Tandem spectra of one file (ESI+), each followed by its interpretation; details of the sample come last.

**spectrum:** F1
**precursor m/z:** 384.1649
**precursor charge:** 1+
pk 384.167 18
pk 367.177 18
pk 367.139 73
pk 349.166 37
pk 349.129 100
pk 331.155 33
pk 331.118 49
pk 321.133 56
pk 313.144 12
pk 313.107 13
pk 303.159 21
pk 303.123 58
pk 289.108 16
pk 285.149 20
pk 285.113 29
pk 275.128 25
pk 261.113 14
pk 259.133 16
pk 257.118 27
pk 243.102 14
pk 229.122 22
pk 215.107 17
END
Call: C18H26NO8+; most likely C18H22O8 as [M+NH4]+. No structure assigned. Elutes at 281 s.
Peak assignments: 215.107 C14H15O2+; 229.122 C15H17O2+; 243.102 C15H15O3+; 257.118 C16H17O3+; 259.133 C16H19O3+; 261.113 C15H17O4+; 275.128 C16H19O4+; 285.113 C17H17O4+; 289.108 C16H17O5+; 303.123 C17H19O5+; 313.107 C18H17O5+; 331.118 C18H19O6+; 349.129 C18H21O7+; 367.139 C18H23O8+; 384.167 precursor

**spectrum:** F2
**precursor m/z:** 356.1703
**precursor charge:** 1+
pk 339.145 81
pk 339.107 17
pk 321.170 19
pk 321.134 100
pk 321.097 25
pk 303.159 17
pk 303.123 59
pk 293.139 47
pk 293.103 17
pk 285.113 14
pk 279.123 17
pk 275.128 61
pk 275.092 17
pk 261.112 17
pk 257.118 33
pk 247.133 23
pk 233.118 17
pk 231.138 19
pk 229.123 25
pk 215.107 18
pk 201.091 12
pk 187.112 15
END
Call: The ion is C17H26NO7+. Elutes at 281 s.
Peak assignments: 187.112 C13H15O+; 215.107 C14H15O2+; 229.123 C15H17O2+; 233.118 C14H17O3+; 247.133 C15H19O3+; 257.118 C16H17O3+; 261.112 C15H17O4+; 275.092 C15H15O5+; 275.128 C16H19O4+; 279.123 C15H19O5+; 285.113 C17H17O4+; 293.103 C15H17O6+; 293.139 C16H21O5+; 303.123 C17H19O5+; 321.134 C17H21O6+; 339.145 C17H23O7+

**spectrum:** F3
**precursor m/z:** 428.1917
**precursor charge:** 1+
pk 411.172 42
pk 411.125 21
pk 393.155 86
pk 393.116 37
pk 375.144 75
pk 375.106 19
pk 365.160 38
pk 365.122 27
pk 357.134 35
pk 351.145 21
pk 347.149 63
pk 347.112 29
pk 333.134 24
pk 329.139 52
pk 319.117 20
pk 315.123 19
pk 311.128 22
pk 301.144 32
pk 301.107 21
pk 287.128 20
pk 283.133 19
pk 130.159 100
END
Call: The ion is C20H30NO9+. Elutes at 282 s.
Peak assignments: 283.133 C18H19O3+; 287.128 C17H19O4+; 301.107 C17H17O5+; 301.144 C18H21O4+; 311.128 C19H19O4+; 315.123 C18H19O5+; 329.139 C19H21O5+; 333.134 C18H21O6+; 347.149 C19H23O6+; 351.145 C18H23O7+; 357.134 C20H21O6+; 365.160 C19H25O7+; 375.144 C20H23O7+; 393.155 C20H25O8+

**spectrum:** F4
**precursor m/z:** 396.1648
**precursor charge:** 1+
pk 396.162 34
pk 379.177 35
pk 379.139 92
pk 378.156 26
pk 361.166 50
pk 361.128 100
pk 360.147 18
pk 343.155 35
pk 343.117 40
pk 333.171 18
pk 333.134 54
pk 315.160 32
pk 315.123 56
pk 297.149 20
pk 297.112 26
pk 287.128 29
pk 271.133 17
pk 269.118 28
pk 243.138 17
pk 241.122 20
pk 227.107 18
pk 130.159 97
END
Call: The ion is C19H26NO8+. Elutes at 282 s.
Peak assignments: 227.107 C15H15O2+; 241.122 C16H17O2+; 243.138 C16H19O2+; 269.118 C17H17O3+; 271.133 C17H19O3+; 287.128 C17H19O4+; 297.112 C18H17O4+; 315.123 C18H19O5+; 333.134 C18H21O6+; 361.128 C19H21O7+; 378.156 C19H24NO7+; 379.139 C19H23O8+; 396.162 precursor

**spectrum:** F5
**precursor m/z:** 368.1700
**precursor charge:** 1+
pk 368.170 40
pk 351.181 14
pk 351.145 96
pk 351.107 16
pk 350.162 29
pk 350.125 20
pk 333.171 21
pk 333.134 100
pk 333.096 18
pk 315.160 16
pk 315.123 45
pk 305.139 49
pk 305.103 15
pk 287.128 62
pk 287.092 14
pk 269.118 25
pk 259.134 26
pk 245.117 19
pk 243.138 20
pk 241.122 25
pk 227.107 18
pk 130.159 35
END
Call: The ion is C18H26NO7+. Elutes at 283 s.
Peak assignments: 227.107 C15H15O2+; 241.122 C16H17O2+; 245.117 C15H17O3+; 259.134 C16H19O3+; 269.118 C17H17O3+; 287.092 C16H15O5+; 287.128 C17H19O4+; 305.103 C16H17O6+; 305.139 C17H21O5+; 315.123 C18H19O5+; 333.134 C18H21O6+; 350.162 C18H24NO6+; 351.145 C18H23O7+; 368.170 precursor

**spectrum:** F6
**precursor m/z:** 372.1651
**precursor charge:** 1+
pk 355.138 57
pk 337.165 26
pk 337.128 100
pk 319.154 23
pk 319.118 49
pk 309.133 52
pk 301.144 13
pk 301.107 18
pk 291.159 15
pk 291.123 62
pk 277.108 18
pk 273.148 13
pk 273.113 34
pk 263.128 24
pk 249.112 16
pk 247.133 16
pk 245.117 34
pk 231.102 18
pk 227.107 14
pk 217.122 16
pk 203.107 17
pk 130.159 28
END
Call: The ion is C17H26NO8+. Elutes at 283 s.
Peak assignments: 203.107 C13H15O2+; 217.122 C14H17O2+; 227.107 C15H15O2+; 231.102 C14H15O3+; 245.117 C15H17O3+; 247.133 C15H19O3+; 263.128 C15H19O4+; 273.113 C16H17O4+; 277.108 C15H17O5+; 291.123 C16H19O5+; 301.107 C17H17O5+; 319.118 C17H19O6+; 337.128 C17H21O7+

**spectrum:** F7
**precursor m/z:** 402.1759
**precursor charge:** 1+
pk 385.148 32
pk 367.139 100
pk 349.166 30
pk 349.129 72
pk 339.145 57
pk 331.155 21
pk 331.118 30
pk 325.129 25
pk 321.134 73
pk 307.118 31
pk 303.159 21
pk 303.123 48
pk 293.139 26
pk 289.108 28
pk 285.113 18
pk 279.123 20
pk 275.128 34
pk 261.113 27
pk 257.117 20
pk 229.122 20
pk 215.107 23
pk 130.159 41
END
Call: The ion is C18H28NO9+. Elutes at 283 s.
Peak assignments: 215.107 C14H15O2+; 257.117 C16H17O3+; 261.113 C15H17O4+; 275.128 C16H19O4+; 279.123 C15H19O5+; 285.113 C17H17O4+; 289.108 C16H17O5+; 293.139 C16H21O5+; 303.123 C17H19O5+; 307.118 C16H19O6+; 321.134 C17H21O6+; 325.129 C16H21O7+; 331.118 C18H19O6+; 339.145 C17H23O7+; 349.129 C18H21O7+; 367.139 C18H23O8+

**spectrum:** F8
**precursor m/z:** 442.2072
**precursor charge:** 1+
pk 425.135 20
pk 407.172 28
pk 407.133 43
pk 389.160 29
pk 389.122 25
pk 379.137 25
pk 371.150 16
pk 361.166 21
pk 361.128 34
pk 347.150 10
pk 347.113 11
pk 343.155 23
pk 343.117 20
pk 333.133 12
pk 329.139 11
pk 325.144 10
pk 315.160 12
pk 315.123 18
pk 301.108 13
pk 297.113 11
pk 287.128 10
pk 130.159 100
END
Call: The ion is C21H32NO9+. Elutes at 283 s.
Peak assignments: 297.113 C18H17O4+; 315.123 C18H19O5+; 315.160 C19H23O4+; 325.144 C20H21O4+; 329.139 C19H21O5+; 333.133 C18H21O6+; 343.155 C20H23O5+; 347.113 C18H19O7+; 347.150 C19H23O6+; 361.166 C20H25O6+; 371.150 C21H23O6+; 389.160 C21H25O7+; 407.172 C21H27O8+

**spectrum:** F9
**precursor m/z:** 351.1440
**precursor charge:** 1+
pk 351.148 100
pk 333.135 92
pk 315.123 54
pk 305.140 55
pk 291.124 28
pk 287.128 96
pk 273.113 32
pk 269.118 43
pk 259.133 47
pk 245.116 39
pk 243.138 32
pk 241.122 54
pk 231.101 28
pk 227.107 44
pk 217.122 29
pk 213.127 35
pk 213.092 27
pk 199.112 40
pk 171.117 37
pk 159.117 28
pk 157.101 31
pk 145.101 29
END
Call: No annotation. Elutes at 284 s.

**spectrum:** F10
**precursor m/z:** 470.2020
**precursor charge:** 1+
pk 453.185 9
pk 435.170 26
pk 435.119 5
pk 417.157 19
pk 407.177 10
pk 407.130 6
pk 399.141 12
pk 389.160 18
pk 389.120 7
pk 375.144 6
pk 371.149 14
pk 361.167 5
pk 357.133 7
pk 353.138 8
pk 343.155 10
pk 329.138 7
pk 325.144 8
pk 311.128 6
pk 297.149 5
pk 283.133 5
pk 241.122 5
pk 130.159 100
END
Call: The ion is C22H32NO10+. Elutes at 284 s.
Peak assignments: 241.122 C16H17O2+; 297.149 C19H21O3+; 325.144 C20H21O4+; 329.138 C19H21O5+; 343.155 C20H23O5+; 361.167 C20H25O6+; 371.149 C21H23O6+; 389.160 C21H25O7+; 417.157 C22H25O8+

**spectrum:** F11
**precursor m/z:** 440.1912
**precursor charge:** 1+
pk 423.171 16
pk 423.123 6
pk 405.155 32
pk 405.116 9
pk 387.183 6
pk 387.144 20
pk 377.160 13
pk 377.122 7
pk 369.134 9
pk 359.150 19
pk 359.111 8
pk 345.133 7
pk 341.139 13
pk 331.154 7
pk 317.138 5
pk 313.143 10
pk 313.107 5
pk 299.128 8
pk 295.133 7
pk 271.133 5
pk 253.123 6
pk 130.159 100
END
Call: The ion is C21H30NO9+. Elutes at 285 s.
Peak assignments: 271.133 C17H19O3+; 299.128 C18H19O4+; 331.154 C19H23O5+; 341.139 C20H21O5+; 345.133 C19H21O6+; 359.150 C20H23O6+; 369.134 C21H21O6+; 377.160 C20H25O7+; 387.144 C21H23O7+; 405.155 C21H25O8+

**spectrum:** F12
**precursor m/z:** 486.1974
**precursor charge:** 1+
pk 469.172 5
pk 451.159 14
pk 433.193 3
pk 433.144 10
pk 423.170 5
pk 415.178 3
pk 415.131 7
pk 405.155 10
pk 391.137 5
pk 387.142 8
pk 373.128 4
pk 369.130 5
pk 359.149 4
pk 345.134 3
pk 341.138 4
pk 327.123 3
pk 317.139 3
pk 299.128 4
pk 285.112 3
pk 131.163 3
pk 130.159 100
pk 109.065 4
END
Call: The ion is C22H32NO11+. Elutes at 285 s.
Peak assignments: 359.149 C20H23O6+; 405.155 C21H25O8+; 469.172 C22H29O11+

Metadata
Source given for the study: environmental samples
Mass spectrometer: Q Exactive
Preparation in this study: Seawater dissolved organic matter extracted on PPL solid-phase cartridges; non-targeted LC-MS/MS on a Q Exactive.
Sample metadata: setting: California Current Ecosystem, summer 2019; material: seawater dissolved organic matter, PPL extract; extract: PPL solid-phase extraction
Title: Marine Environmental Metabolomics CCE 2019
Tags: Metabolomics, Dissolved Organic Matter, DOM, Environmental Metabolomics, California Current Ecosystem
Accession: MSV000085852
